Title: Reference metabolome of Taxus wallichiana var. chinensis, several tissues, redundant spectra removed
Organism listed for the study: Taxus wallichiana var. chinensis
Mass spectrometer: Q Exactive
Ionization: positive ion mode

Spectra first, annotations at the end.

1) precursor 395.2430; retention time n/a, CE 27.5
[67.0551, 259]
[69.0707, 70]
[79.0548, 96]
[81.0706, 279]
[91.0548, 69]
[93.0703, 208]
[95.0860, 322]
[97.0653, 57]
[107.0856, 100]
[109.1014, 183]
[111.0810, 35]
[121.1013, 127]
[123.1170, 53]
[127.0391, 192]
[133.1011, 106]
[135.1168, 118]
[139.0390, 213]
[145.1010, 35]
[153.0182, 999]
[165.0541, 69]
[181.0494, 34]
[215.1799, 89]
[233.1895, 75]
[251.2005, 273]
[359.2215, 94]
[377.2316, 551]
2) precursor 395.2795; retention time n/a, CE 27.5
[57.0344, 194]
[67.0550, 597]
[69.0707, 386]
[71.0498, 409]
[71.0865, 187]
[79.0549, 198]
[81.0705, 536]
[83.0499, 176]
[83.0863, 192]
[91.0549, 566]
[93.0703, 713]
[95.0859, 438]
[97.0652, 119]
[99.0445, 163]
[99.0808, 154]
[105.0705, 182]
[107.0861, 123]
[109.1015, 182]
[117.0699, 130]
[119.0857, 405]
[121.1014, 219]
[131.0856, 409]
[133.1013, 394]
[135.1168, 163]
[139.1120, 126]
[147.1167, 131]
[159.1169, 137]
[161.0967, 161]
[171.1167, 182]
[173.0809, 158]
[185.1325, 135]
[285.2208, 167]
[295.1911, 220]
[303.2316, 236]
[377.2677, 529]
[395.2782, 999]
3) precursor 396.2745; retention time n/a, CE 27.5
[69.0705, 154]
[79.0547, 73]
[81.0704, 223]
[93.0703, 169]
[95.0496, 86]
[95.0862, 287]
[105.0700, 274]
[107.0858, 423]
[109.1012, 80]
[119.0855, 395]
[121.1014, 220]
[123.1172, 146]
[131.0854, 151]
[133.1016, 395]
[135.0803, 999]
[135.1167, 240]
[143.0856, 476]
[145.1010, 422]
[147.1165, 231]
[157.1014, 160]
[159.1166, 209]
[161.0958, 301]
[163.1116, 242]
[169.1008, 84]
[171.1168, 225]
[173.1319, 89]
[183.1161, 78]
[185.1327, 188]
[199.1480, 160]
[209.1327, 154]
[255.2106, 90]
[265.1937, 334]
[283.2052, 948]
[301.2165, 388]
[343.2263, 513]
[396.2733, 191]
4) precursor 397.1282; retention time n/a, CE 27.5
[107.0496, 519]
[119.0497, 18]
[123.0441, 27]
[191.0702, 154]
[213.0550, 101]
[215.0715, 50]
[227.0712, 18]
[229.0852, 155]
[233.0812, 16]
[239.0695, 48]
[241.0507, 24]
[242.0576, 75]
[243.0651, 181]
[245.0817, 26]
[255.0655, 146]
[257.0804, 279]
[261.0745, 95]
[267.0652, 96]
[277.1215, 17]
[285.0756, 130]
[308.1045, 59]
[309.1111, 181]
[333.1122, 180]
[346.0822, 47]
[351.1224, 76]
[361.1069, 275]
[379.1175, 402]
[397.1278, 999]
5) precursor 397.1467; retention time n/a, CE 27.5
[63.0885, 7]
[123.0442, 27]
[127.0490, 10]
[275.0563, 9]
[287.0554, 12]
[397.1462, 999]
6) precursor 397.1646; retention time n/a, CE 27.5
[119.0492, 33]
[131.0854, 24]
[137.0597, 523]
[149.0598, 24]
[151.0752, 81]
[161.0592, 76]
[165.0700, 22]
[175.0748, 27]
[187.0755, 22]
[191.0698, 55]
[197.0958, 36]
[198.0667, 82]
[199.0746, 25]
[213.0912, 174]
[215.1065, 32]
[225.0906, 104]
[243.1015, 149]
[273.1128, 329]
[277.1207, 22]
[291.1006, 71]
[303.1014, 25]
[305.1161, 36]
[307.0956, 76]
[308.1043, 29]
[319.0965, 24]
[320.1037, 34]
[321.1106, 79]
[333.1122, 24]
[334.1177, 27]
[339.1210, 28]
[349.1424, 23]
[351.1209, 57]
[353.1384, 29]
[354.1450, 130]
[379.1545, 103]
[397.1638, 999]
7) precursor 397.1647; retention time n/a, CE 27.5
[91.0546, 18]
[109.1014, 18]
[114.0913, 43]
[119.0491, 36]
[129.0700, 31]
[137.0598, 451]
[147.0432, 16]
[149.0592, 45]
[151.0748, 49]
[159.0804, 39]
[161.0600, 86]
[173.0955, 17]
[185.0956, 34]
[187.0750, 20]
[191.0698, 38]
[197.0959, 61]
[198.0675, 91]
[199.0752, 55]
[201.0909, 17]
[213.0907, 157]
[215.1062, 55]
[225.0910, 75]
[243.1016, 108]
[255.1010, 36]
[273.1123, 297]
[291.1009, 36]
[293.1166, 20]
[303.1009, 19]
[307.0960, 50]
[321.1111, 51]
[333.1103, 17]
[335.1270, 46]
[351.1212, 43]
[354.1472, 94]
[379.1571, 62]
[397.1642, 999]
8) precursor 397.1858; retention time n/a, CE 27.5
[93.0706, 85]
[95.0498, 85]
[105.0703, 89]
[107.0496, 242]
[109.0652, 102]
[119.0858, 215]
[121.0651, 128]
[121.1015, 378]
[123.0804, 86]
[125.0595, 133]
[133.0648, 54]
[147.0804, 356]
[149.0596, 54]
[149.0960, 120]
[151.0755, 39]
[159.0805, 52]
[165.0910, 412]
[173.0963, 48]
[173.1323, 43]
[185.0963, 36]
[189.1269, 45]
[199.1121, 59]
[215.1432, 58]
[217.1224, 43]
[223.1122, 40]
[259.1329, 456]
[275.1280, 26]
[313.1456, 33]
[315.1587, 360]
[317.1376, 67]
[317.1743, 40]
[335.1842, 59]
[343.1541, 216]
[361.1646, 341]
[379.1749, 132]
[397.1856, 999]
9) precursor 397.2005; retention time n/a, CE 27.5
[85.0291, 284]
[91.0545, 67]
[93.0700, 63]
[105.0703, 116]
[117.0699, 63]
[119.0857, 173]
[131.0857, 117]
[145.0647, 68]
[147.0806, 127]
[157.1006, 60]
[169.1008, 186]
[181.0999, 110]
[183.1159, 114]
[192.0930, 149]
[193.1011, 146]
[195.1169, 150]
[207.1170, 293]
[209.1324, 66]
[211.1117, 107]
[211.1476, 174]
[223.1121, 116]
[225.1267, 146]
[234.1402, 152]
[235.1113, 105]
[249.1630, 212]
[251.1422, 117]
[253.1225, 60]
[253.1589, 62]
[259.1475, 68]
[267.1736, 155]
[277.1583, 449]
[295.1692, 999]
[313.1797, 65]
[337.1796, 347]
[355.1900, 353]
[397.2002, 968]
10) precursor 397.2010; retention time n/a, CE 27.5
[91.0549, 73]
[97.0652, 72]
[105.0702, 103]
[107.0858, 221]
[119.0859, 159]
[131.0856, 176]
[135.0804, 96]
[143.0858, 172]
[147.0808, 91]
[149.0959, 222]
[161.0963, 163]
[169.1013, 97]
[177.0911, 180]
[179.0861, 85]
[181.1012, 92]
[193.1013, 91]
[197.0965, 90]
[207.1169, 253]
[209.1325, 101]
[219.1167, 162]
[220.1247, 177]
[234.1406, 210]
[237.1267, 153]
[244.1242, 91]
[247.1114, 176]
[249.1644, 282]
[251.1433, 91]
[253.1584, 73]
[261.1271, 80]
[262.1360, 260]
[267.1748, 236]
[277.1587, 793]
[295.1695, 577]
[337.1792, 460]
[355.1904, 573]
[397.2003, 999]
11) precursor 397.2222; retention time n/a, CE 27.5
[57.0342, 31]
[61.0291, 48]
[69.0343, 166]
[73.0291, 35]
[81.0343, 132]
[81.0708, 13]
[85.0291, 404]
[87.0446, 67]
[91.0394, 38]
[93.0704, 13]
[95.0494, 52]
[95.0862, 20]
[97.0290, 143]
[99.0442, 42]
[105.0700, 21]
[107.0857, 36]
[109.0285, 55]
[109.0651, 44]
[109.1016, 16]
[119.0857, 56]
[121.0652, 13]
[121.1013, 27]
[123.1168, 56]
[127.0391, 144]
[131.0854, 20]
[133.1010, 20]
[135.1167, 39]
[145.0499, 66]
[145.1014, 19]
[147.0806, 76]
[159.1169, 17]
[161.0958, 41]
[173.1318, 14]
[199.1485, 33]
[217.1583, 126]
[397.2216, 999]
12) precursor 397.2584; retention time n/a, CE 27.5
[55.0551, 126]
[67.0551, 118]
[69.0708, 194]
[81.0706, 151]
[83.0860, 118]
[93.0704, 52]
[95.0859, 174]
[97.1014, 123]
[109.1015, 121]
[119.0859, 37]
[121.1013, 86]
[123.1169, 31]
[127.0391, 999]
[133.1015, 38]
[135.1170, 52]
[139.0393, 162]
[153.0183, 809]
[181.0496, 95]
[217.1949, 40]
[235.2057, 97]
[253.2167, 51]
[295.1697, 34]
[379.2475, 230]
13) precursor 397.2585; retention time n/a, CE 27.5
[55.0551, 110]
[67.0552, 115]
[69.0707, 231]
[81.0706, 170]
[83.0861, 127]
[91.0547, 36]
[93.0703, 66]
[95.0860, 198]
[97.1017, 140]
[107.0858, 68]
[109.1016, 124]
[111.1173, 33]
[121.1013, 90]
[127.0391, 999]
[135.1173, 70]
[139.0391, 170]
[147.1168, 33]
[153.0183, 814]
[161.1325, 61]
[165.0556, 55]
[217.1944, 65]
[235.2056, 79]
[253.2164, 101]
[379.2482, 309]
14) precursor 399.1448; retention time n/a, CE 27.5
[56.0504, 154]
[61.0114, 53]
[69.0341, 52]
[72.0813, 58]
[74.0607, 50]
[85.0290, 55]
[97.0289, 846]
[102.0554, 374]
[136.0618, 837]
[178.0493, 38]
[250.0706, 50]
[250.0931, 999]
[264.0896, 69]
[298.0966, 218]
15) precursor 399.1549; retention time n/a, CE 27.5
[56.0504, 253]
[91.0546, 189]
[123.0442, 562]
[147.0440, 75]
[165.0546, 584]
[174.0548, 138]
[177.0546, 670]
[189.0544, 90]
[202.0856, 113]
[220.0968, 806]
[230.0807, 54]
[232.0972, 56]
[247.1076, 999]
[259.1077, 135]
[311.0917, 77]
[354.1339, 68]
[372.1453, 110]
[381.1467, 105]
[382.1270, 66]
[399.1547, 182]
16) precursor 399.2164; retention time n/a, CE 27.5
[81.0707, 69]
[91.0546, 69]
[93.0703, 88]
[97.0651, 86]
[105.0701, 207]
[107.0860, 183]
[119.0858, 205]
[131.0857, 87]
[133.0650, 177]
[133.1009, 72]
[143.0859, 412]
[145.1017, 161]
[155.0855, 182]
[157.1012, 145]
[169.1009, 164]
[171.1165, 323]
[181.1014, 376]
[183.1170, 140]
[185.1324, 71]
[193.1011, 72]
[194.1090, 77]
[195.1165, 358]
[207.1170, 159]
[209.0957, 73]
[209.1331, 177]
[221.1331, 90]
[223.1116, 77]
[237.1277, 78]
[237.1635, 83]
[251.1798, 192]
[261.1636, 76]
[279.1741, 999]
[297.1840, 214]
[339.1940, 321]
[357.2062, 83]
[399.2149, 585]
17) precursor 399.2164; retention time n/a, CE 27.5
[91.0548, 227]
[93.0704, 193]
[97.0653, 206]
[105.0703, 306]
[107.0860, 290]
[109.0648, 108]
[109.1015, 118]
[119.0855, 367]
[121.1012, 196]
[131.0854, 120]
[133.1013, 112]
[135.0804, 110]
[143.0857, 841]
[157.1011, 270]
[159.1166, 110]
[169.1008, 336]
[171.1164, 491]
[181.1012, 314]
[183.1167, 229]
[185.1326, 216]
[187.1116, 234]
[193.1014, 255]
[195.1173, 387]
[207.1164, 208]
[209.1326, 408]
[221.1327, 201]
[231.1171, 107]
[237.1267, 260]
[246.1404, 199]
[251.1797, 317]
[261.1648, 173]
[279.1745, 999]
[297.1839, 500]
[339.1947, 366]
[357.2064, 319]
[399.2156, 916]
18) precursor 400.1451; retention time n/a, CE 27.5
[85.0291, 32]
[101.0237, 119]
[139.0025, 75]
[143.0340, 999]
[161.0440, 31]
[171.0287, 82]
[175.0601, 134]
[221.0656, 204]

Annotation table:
1 (395.2430): Composition C22H35O6+; not identified further.
Peak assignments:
  67.0551 = C5H7+
  69.0707 = C5H9+
  79.0548 = C6H7+
  81.0706 = C6H9+
  91.0548 = C7H7+
  93.0703 = C7H9+
  95.0860 = C7H11+
  97.0653 = C6H9O+
  107.0856 = C8H11+
  109.1014 = C8H13+
  121.1013 = C9H13+
  123.1170 = C9H15+
  127.0391 = C6H7O3+
  133.1011 = C10H13+
  135.1168 = C10H15+
  139.0390 = C7H7O3+
  153.0182 = C7H5O4+
  165.0541 = C9H9O3+
  215.1799 = C16H23+
  233.1895 = C16H25O+
  251.2005 = C16H27O2+
  359.2215 = C22H31O4+
  377.2316 = C22H33O5+
2 (395.2795): Composition C23H39O5+; not identified further.
Peak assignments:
  57.0344 = C3H5O+
  67.0550 = C5H7+
  69.0707 = C5H9+
  71.0498 = C4H7O+
  71.0865 = C5H11+
  79.0549 = C6H7+
  81.0705 = C6H9+
  83.0499 = C5H7O+
  83.0863 = C6H11+
  91.0549 = C7H7+
  93.0703 = C7H9+
  95.0859 = C7H11+
  97.0652 = C6H9O+
  99.0445 = C5H7O2+
  99.0808 = C6H11O+
  105.0705 = C8H9+
  107.0861 = C8H11+
  109.1015 = C8H13+
  117.0699 = C9H9+
  119.0857 = C9H11+
  121.1014 = C9H13+
  131.0856 = C10H11+
  133.1013 = C10H13+
  135.1168 = C10H15+
  139.1120 = C9H15O+
  147.1167 = C11H15+
  159.1169 = C12H15+
  161.0967 = C11H13O+
  171.1167 = C13H15+
  173.0809 = C8H13O4+
  185.1325 = C14H17+
  285.2208 = C20H29O+
  295.1911 = C17H27O4+
  303.2316 = C20H31O2+
  395.2782 = precursor
3 (396.2745): Ion C22H38NO5+, likely [M+NH4]+ of C22H34O5; structure open.
Peak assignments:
  69.0705 = C5H9+
  79.0547 = C6H7+
  81.0704 = C6H9+
  93.0703 = C7H9+
  95.0496 = C6H7O+
  95.0862 = C7H11+
  105.0700 = C8H9+
  107.0858 = C8H11+
  109.1012 = C8H13+
  119.0855 = C9H11+
  121.1014 = C9H13+
  123.1172 = C9H15+
  131.0854 = C10H11+
  133.1016 = C10H13+
  135.0803 = C9H11O+
  135.1167 = C10H15+
  143.0856 = C11H11+
  145.1010 = C11H13+
  147.1165 = C11H15+
  157.1014 = C12H13+
  159.1166 = C12H15+
  161.0958 = C11H13O+
  163.1116 = C11H15O+
  169.1008 = C13H13+
  171.1168 = C13H15+
  173.1319 = C13H17+
  183.1161 = C14H15+
  185.1327 = C14H17+
  199.1480 = C15H19+
  209.1327 = C16H17+
  255.2106 = C19H27+
  283.2052 = C20H27O+
  301.2165 = C20H29O2+
  343.2263 = C22H31O3+
  396.2733 = precursor
4 (397.1282): Ion C22H21O7+, likely [M+H]+ of C22H20O7; structure open.
Peak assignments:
  107.0496 = C7H7O+
  123.0441 = C7H7O2+
  191.0702 = C11H11O3+
  213.0550 = C13H9O3+
  229.0852 = C14H13O3+
  239.0695 = C15H11O3+
  241.0507 = C14H9O4+
  242.0576 = C14H10O4+•
  243.0651 = C14H11O4+
  245.0817 = C14H13O4+
  255.0655 = C15H11O4+
  257.0804 = C15H13O4+
  267.0652 = C16H11O4+
  285.0756 = C16H13O5+
  308.1045 = C19H16O4+•
  333.1122 = C21H17O4+
  351.1224 = C21H19O5+
  361.1069 = C22H17O5+
  379.1175 = C22H19O6+
  397.1278 = precursor
5 (397.1467): Unknown.
6 (397.1646): Composition C23H25O6+; not identified further.
Peak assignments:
  119.0492 = C8H7O+
  131.0854 = C10H11+
  137.0597 = C8H9O2+
  149.0598 = C9H9O2+
  151.0752 = C9H11O2+
  161.0592 = C10H9O2+
  165.0700 = C13H9+
  175.0748 = C11H11O2+
  187.0755 = C12H11O2+
  191.0698 = C11H11O3+
  197.0958 = C14H13O+
  199.0746 = C13H11O2+
  213.0912 = C14H13O2+
  215.1065 = C14H15O2+
  225.0906 = C15H13O2+
  243.1015 = C15H15O3+
  273.1128 = C16H17O4+
  303.1014 = C20H15O3+
  319.0965 = C20H15O4+
  333.1122 = C21H17O4+
  353.1384 = C21H21O5+
  379.1545 = C23H23O5+
  397.1638 = precursor
7 (397.1647): Composition C23H25O6+; not identified further.
Peak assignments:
  119.0491 = C8H7O+
  129.0700 = C10H9+
  137.0598 = C8H9O2+
  149.0592 = C9H9O2+
  151.0748 = C9H11O2+
  159.0804 = C11H11O+
  161.0600 = C10H9O2+
  185.0956 = C13H13O+
  187.0750 = C12H11O2+
  191.0698 = C11H11O3+
  197.0959 = C14H13O+
  198.0675 = C13H10O2+•
  199.0752 = C13H11O2+
  213.0907 = C14H13O2+
  215.1062 = C14H15O2+
  225.0910 = C15H13O2+
  243.1016 = C15H15O3+
  255.1010 = C16H15O3+
  273.1123 = C16H17O4+
  291.1009 = C19H15O3+
  293.1166 = C19H17O3+
  303.1009 = C20H15O3+
  307.0960 = C19H15O4+
  354.1472 = C21H22O5+•
  397.1642 = precursor
8 (397.1858): Ion C20H29O8+, likely [M+H]+ of C20H28O8; structure open.
Peak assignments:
  93.0706 = C7H9+
  95.0498 = C6H7O+
  105.0703 = C8H9+
  107.0496 = C7H7O+
  109.0652 = C7H9O+
  119.0858 = C9H11+
  121.0651 = C8H9O+
  121.1015 = C9H13+
  123.0804 = C8H11O+
  125.0595 = C7H9O2+
  133.0648 = C9H9O+
  147.0804 = C10H11O+
  149.0596 = C9H9O2+
  149.0960 = C10H13O+
  151.0755 = C9H11O2+
  159.0805 = C11H11O+
  165.0910 = C10H13O2+
  173.0963 = C12H13O+
  173.1323 = C13H17+
  185.0963 = C13H13O+
  189.1269 = C13H17O+
  199.1121 = C14H15O+
  215.1432 = C15H19O+
  217.1224 = C14H17O2+
  259.1329 = C16H19O3+
  275.1280 = C16H19O4+
  315.1587 = C19H23O4+
  317.1743 = C19H25O4+
  343.1541 = C20H23O5+
  361.1646 = C20H25O6+
  379.1749 = C20H27O7+
  397.1856 = precursor
Ranked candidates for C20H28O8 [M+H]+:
  14,15beta-dihydroxyklaineanone, CC1=CC(=O)C(O)C2(C)C1CC1OC(=O)C(O)C3(O)C(C)C(O)C(O)C2C13C: 20%
  CC1(O)C(=O)C23CC1CC(O)C2C12COC(O)C1C(C)(C)C(O)CC2OC3=O: 5%
  not listed: 75%
9 (397.2005): Composition C24H29O5+; not identified further. Class: Prenol lipids.
Peak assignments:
  85.0291 = C4H5O2+
  91.0545 = C7H7+
  93.0700 = C7H9+
  105.0703 = C8H9+
  117.0699 = C9H9+
  119.0857 = C9H11+
  131.0857 = C10H11+
  145.0647 = C10H9O+
  147.0806 = C10H11O+
  157.1006 = C12H13+
  169.1008 = C13H13+
  192.0930 = C15H12+•
  193.1011 = C15H13+
  195.1169 = C15H15+
  207.1170 = C16H15+
  209.1324 = C16H17+
  211.1117 = C15H15O+
  211.1476 = C16H19+
  223.1121 = C16H15O+
  225.1267 = C16H17O+
  234.1402 = C18H18+•
  235.1113 = C17H15O+
  253.1225 = C17H17O2+
  253.1589 = C18H21O+
  259.1475 = C20H19+
  267.1736 = C19H23O+
  277.1583 = C20H21O+
  295.1692 = C20H23O2+
  313.1797 = C20H25O3+
  337.1796 = C22H25O3+
  355.1900 = C22H27O4+
  397.2002 = precursor
10 (397.2010): Composition C24H29O5+; not identified further. Class: Prenol lipids.
Peak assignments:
  91.0549 = C7H7+
  97.0652 = C6H9O+
  105.0702 = C8H9+
  107.0858 = C8H11+
  119.0859 = C9H11+
  131.0856 = C10H11+
  135.0804 = C9H11O+
  143.0858 = C11H11+
  147.0808 = C10H11O+
  149.0959 = C10H13O+
  161.0963 = C11H13O+
  169.1013 = C13H13+
  177.0911 = C11H13O2+
  179.0861 = C14H11+
  181.1012 = C14H13+
  193.1013 = C15H13+
  197.0965 = C14H13O+
  207.1169 = C16H15+
  209.1325 = C16H17+
  219.1167 = C17H15+
  220.1247 = C17H16+•
  234.1406 = C18H18+•
  237.1267 = C17H17O+
  244.1242 = C19H16+•
  247.1114 = C18H15O+
  249.1644 = C19H21+
  251.1433 = C18H19O+
  253.1584 = C18H21O+
  261.1271 = C19H17O+
  262.1360 = C19H18O+•
  267.1748 = C19H23O+
  277.1587 = C20H21O+
  295.1695 = C20H23O2+
  337.1792 = C22H25O3+
  355.1904 = C22H27O4+
  397.2003 = precursor
11 (397.2222): Composition C21H33O7+; not identified further.
Peak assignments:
  57.0342 = C3H5O+
  61.0291 = C2H5O2+
  69.0343 = C4H5O+
  73.0291 = C3H5O2+
  81.0343 = C5H5O+
  85.0291 = C4H5O2+
  87.0446 = C4H7O2+
  91.0394 = C3H7O3+
  95.0494 = C6H7O+
  95.0862 = C7H11+
  97.0290 = C5H5O2+
  99.0442 = C5H7O2+
  105.0700 = C8H9+
  107.0857 = C8H11+
  109.0285 = C6H5O2+
  109.0651 = C7H9O+
  119.0857 = C9H11+
  121.1013 = C9H13+
  123.1168 = C9H15+
  127.0391 = C6H7O3+
  131.0854 = C10H11+
  133.1010 = C10H13+
  135.1167 = C10H15+
  145.0499 = C6H9O4+
  145.1014 = C11H13+
  147.0806 = C10H11O+
  159.1169 = C12H15+
  161.0958 = C11H13O+
  199.1485 = C15H19+
  217.1583 = C15H21O+
  397.2216 = precursor
12 (397.2584): Composition C22H37O6+; not identified further.
Peak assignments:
  55.0551 = C4H7+
  67.0551 = C5H7+
  69.0708 = C5H9+
  81.0706 = C6H9+
  83.0860 = C6H11+
  93.0704 = C7H9+
  95.0859 = C7H11+
  97.1014 = C7H13+
  109.1015 = C8H13+
  121.1013 = C9H13+
  127.0391 = C6H7O3+
  135.1170 = C10H15+
  139.0393 = C7H7O3+
  153.0183 = C7H5O4+
  181.0496 = C9H9O4+
  217.1949 = C16H25+
  235.2057 = C16H27O+
  253.2167 = C16H29O2+
  379.2475 = C22H35O5+
13 (397.2585): Composition C22H37O6+; not identified further.
Peak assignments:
  55.0551 = C4H7+
  67.0552 = C5H7+
  69.0707 = C5H9+
  81.0706 = C6H9+
  83.0861 = C6H11+
  93.0703 = C7H9+
  95.0860 = C7H11+
  97.1017 = C7H13+
  107.0858 = C8H11+
  109.1016 = C8H13+
  121.1013 = C9H13+
  127.0391 = C6H7O3+
  135.1173 = C10H15+
  139.0391 = C7H7O3+
  153.0183 = C7H5O4+
  161.1325 = C12H17+
  165.0556 = C9H9O3+
  217.1944 = C16H25+
  235.2056 = C16H27O+
  253.2164 = C16H29O2+
  379.2482 = C22H35O5+
14 (399.1448): [M]+ of S-adenosyl-L-methionine (C15H23N6O5S); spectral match. C[S+](CCC(N)C(=O)O)CC1OC(n2cnc3c(N)ncnc32)C(O)C1O.
Peak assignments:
  56.0504 = C3H6N+
  61.0114 = C2H5S+
  69.0341 = C4H5O+
  74.0607 = C3H8NO+
  97.0289 = C5H5O2+
  102.0554 = C4H8NO2+
  136.0618 = C5H6N5+ protonated adenine
  250.0931 = C10H12N5O3+
  264.0896 = C10H18NO5S+
  298.0966 = C11H16N5O3S+
15 (399.1549): Ion C21H23N2O6+, likely [M+H]+ of C21H22N2O6; structure open.
Peak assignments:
  56.0504 = C3H6N+
  91.0546 = C7H7+
  123.0442 = C7H7O2+
  147.0440 = C9H7O2+
  165.0546 = C9H9O3+
  174.0548 = C10H8NO2+
  177.0546 = C10H9O3+
  189.0544 = C11H9O3+
  202.0856 = C12H12NO2+
  220.0968 = C12H14NO3+
  230.0807 = C13H12NO3+
  232.0972 = C13H14NO3+
  247.1076 = C13H15N2O3+
  259.1077 = C14H15N2O3+
  311.0917 = C18H15O5+
  354.1339 = C20H20NO5+
  372.1453 = C20H22NO6+
  399.1547 = precursor
16 (399.2164): Composition C24H31O5+; not identified further.
Peak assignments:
  81.0707 = C6H9+
  91.0546 = C7H7+
  93.0703 = C7H9+
  97.0651 = C6H9O+
  105.0701 = C8H9+
  107.0860 = C8H11+
  119.0858 = C9H11+
  131.0857 = C10H11+
  133.0650 = C9H9O+
  133.1009 = C10H13+
  143.0859 = C11H11+
  145.1017 = C11H13+
  155.0855 = C12H11+
  157.1012 = C12H13+
  169.1009 = C13H13+
  171.1165 = C13H15+
  181.1014 = C14H13+
  183.1170 = C14H15+
  185.1324 = C14H17+
  193.1011 = C15H13+
  195.1165 = C15H15+
  207.1170 = C16H15+
  209.0957 = C15H13O+
  209.1331 = C16H17+
  221.1331 = C17H17+
  223.1116 = C16H15O+
  237.1277 = C17H17O+
  237.1635 = C18H21+
  251.1798 = C19H23+
  261.1636 = C20H21+
  279.1741 = C20H23O+
  357.2062 = C22H29O4+
  399.2149 = precursor
17 (399.2164): Composition C24H31O5+; not identified further.
Peak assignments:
  91.0548 = C7H7+
  93.0704 = C7H9+
  97.0653 = C6H9O+
  105.0703 = C8H9+
  107.0860 = C8H11+
  109.0648 = C7H9O+
  109.1015 = C8H13+
  119.0855 = C9H11+
  121.1012 = C9H13+
  131.0854 = C10H11+
  133.1013 = C10H13+
  135.0804 = C9H11O+
  143.0857 = C11H11+
  157.1011 = C12H13+
  159.1166 = C12H15+
  169.1008 = C13H13+
  171.1164 = C13H15+
  181.1012 = C14H13+
  183.1167 = C14H15+
  185.1326 = C14H17+
  187.1116 = C13H15O+
  193.1014 = C15H13+
  195.1173 = C15H15+
  207.1164 = C16H15+
  209.1326 = C16H17+
  221.1327 = C17H17+
  237.1267 = C17H17O+
  246.1404 = C19H18+•
  251.1797 = C19H23+
  261.1648 = C20H21+
  279.1745 = C20H23O+
  357.2064 = C22H29O4+
  399.2156 = precursor
18 (400.1451): Ion C14H26NO12+, likely [M+NH4]+ of C14H22O12; structure open.
Peak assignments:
  101.0237 = C4H5O3+
  143.0340 = C6H7O4+
  171.0287 = C7H7O5+
  175.0601 = C7H11O5+
  221.0656 = C8H13O7+
Ranked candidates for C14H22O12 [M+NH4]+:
  COC(=O)CC(O)(CC(=O)OC)C(=O)OC1OC(CO)C(O)C(O)C1O (in silico): 7%
  COC(=O)CC(CC(=O)OC)(OC1OC(CO)C(O)C(O)C1O)C(=O)O (in silico): 3%
  COC(=O)CC(O)(CC(=O)OC1OC(CO)C(O)C(O)C1O)C(=O)OC (in silico): 3%
  not listed: 87%
